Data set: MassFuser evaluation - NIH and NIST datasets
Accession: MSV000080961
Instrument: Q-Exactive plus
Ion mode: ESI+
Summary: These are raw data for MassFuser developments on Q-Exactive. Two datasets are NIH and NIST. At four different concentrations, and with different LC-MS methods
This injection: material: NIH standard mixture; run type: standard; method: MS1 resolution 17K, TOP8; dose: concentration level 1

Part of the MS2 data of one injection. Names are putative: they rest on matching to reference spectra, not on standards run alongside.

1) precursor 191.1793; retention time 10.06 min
55.055  9.8 "C4H7+"
57.070  5.8 "C4H9+"
67.055  8.6 "C5H7+"
69.070  100.0 "C5H9+"
79.054  5.6 "C6H7+"
81.070  66.0 "C6H9+"
83.086  22.7 "C6H11+"
93.070  32.3 "C7H9+"
95.086  61.4 "C7H11+"
97.101  25.4 "C7H13+"
105.963  4.2
107.086  46.2 "C8H11+"
109.101  53.9 "C8H13+"
111.117  5.4 "C8H15+"
116.966  5.5
121.101  78.1 "C9H13+"
123.117  10.0 "C9H15+"
135.117  72.0 "C10H15+"
139.982  8.2
149.133  16.7 "C11H17+"
167.977  10.3
191.179  77.0 "C14H23+ precursor"
Interpretation: Composition C14H23+; not identified further. (p = 1.00)

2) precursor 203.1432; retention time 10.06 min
84.960  28.3
91.054  5.6 "C7H7+"
93.070  12.0 "C7H9+"
105.070  5.8 "C8H9+"
107.086  7.4 "C8H11+"
119.085  14.5 "C9H11+"
131.086  49.0 "C10H11+"
133.101  17.1 "C10H13+"
145.101  17.6 "C11H13+"
147.117  7.7 "C11H15+"
157.101  6.0 "C12H13+"
159.117  17.4 "C12H15+"
160.125  5.9 "C12H16+•"
161.096  14.2 "C11H13O+"
161.133  47.6 "C12H17+"
162.974  9.5
170.109  16.5 "C13H14+•"
175.148  14.4 "C13H19+"
180.984  19.4
185.133  36.4 "C14H17+"
188.120  20.2 "C13H16O+•"
203.143  100.0 "C14H19O+ precursor"
Interpretation: Composition C14H19O+; not identified further. (p = 0.99)

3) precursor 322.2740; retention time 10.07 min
59.050  14.7 "C3H7O+"
69.070  72.0 "C5H9+"
71.049  24.2 "C4H7O+"
81.070  61.0 "C6H9+"
83.086  46.4 "C6H11+"
84.081  24.4 "C5H10N+"
85.065  20.5 "C5H9O+"
93.070  100.0 "C7H9+"
95.086  70.0 "C7H11+"
97.101  16.0 "C7H13+"
105.070  23.6 "C8H9+"
107.085  83.4 "C8H11+"
109.101  41.7 "C8H13+"
119.085  23.3 "C9H11+"
121.101  18.3 "C9H13+"
135.117  86.4 "C10H15+"
145.101  22.0 "C11H13+"
152.144  24.0 "C10H18N+"
153.128  16.1 "C10H17O+"
189.055  19.0
293.080  21.2
305.211  16.2
Interpretation: Best ion formula, uncertain: C20H36NO2+. This ion alone may not settle the call. (p = 0.68)

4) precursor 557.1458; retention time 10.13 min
242.059  2.7
243.065  1.4 "C14H11O4+"
270.052  4.3 "C15H10O5+•"
271.060  3.5 "C15H11O5+"
272.068  14.3 "C15H12O5+•"
285.077  1.4 "C16H13O5+"
428.091  7.1 "C25H16O7+•"
456.084  7.3 "C26H16O8+•"
457.093  2.0 "C26H17O8+"
458.098  4.3 "C26H18O8+•"
467.076  1.2 "C27H15O8+"
484.077  10.4 "C27H16O9+•"
485.087  3.7 "C27H17O9+"
500.112  3.8 "C28H20O9+•"
510.096  4.3 "C29H18O9+•"
511.098  1.6
513.118  4.4 "C29H21O9+"
524.110  1.8 "C30H20O9+•"
525.113  1.3
542.123  15.7 "C30H22O10+•"
543.125  1.9
557.145  100.0 "C31H25O10+ precursor"
Interpretation: C31H25O10+; most likely C31H24O10 as [M+H]+. No structure assigned. Class: Naphthopyrans. (p = 0.95).
Ranked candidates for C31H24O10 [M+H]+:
- COc1cc(OC)c2c(c1)c(-c1c(OC)c3c(cc(O)c4c(O)cc(C)oc43)cc1=O)c(O)c1c(=O)cc(C)oc12, p=0.20
- Aurasperone D, COc1cc(O)c2c(O)c3c(=O)cc(C)oc3c(-c3c(OC)cc4cc5oc(C)cc(=O)c5c(O)c4c3OC)c2c1, p=0.20
- COc1cc(OC)c2c(O)c3c(=O)cc(C)oc3cc2c1-c1c(OC)c2c(cc(O)c3c(O)cc(C)oc32)cc1=O, p=0.03
- 8'-O-demythylisonigerone, COc1cc(OC)c2c(O)c3c(=O)cc(C)oc3c(-c3c(O)c4c(O)cc(C)oc4c4c(OC)cc(=O)cc34)c2c1, p=0.03
- none of these, p=0.54

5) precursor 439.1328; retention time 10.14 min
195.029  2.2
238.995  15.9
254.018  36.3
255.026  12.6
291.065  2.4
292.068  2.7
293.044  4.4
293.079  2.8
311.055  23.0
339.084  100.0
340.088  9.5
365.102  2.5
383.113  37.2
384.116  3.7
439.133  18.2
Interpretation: Unknown.

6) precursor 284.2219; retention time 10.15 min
57.070  18.6 "C4H9+"
69.070  7.0 "C5H9+"
74.097  96.9 "C4H12N+"
81.070  7.3 "C6H9+"
85.029  7.3 "C4H5O2+"
95.086  6.8 "C7H11+"
99.044  5.7 "C5H7O2+"
101.023  19.1 "C4H5O3+"
115.039  13.3 "C5H7O3+"
127.039  66.4 "C6H7O3+"
133.101  13.5 "C10H13+"
147.117  12.2 "C11H15+"
151.112  6.2 "C10H15O+"
165.128  32.8 "C11H17O+"
169.122  8.9 "C10H17O2+"
175.112  7.4
183.138  9.2 "C11H19O2+"
193.122  14.0
210.149  5.2 "C12H20NO2+"
211.133  58.4 "C12H19O3+"
266.211  5.6 "C16H28NO2+"
284.222  100.0 "C16H30NO3+ precursor"
Interpretation: Composition C16H30NO3+; not identified further. (p = 0.99)

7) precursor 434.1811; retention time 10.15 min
67.055  6.0 "C5H7+"
85.065  7.4 "C5H9O+"
218.021  3.1
229.049  2.3
231.029  100.0 "C12H7O5+"
232.032  6.3
233.045  81.7 "C12H9O5+"
234.048  5.0
299.091  13.2 "C17H15O5+"
317.102  14.7 "C17H17O6+"
Interpretation: C22H28NO8+; most likely C22H24O8 as [M+NH4]+. No structure assigned. Class: Coumarins and derivatives. (p = 0.99)

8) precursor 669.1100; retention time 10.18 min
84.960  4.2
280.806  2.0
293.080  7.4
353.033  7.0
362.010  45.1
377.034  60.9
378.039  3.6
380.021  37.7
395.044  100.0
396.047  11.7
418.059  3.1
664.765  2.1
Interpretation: No annotation.

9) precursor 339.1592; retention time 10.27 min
91.054  2.5
183.081  2.3
201.054  2.2
203.106  3.8
211.076  5.4 "C14H11O2+"
215.107  3.2
225.091  2.1
237.091  3.1
243.101  19.7 "C15H15O3+"
251.106  2.3
253.086  4.1 "C16H13O3+"
267.101  15.2 "C17H15O3+"
279.101  3.6
283.060  3.4
293.153  2.6
321.148  100.0 "C21H21O3+"
322.152  13.0
Interpretation: Composition C21H23O4+; not identified further. Class: Stilbenes. (p = 1.00)

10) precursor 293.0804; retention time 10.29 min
105.033  0.8 "C7H5O+"
250.062  1.4
277.049  8.4 "C17H9O4+"
278.057  30.7 "C17H10O4+•"
279.060  2.6
293.080  100.0 "C18H13O4+ precursor"
Interpretation: karanjin, C18H12O4, [M+H]+, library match (level 2). SMILES COc1c(-c2ccccc2)oc2c(ccc3occc32)c1=O. Class: Phenylpropanoids and polyketides / Flavonoids.

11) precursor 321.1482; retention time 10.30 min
69.070  3.5 "C5H9+"
91.054  4.4 "C7H7+"
103.054  2.6 "C8H7+"
183.081  5.0 "C13H11O+"
197.096  3.6 "C14H13O+"
201.054  4.7 "C12H9O3+"
203.107  6.3 "C13H15O2+"
211.075  9.6 "C14H11O2+"
215.071  4.0 "C13H11O3+"
215.107  7.6 "C14H15O2+"
223.112  2.5 "C16H15O+"
225.092  4.3 "C15H13O2+"
237.091  5.1 "C16H13O2+"
243.101  33.8 "C15H15O3+"
244.104  2.7
251.107  3.9 "C17H15O2+"
253.086  7.5 "C16H13O3+"
267.101  24.4 "C17H15O3+"
279.101  6.8 "C18H15O3+"
293.153  4.8 "C20H21O2+"
303.138  4.4 "C21H19O2+"
321.148  100.0 "C21H21O3+ precursor"
Interpretation: Composition C21H21O3+; not identified further. (p = 0.99) Co-elutes with 9, which gives this ion as a fragment: possibly formed in the source.

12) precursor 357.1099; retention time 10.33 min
105.070  1.3 "C8H9+"
118.041  0.9
133.065  2.2 "C9H9O+"
150.068  1.2
161.060  0.8 "C10H9O2+"
165.091  1.9 "C10H13O2+"
193.086  14.6 "C11H13O3+"
267.101  0.6 "C17H15O3+"
282.279  1.0
327.063  9.8 "C19H12NaO4+"
328.066  1.2
342.087  2.5 "C20H15NaO4+•"
357.110  100.0 "C21H18NaO4+ precursor"
Interpretation: C21H18NaO4+; most likely C21H18O4 as [M+Na]+. No structure assigned. (p = 0.95).
Ranked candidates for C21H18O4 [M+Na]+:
- Isopongaflavone, COc1cc2c(c3oc(-c4ccccc4)cc(=O)c13)C=CC(C)(C)O2, p=0.16
- pongaflavone, COc1c(-c2ccccc2)oc2c3c(ccc2c1=O)OC(C)(C)C=C3, p=0.06
- 3-(2-methoxyphenyl)-8,8-dimethylpyrano[2,3-f]chromen-4-one, COc1ccccc1-c1coc2c3c(ccc2c1=O)OC(C)(C)C=C3, p=0.04
- COc1c2c(cc3oc(-c4ccccc4)cc(=O)c13)OC(C)(C)C=C2, p=0.03
- none of these, p=0.71
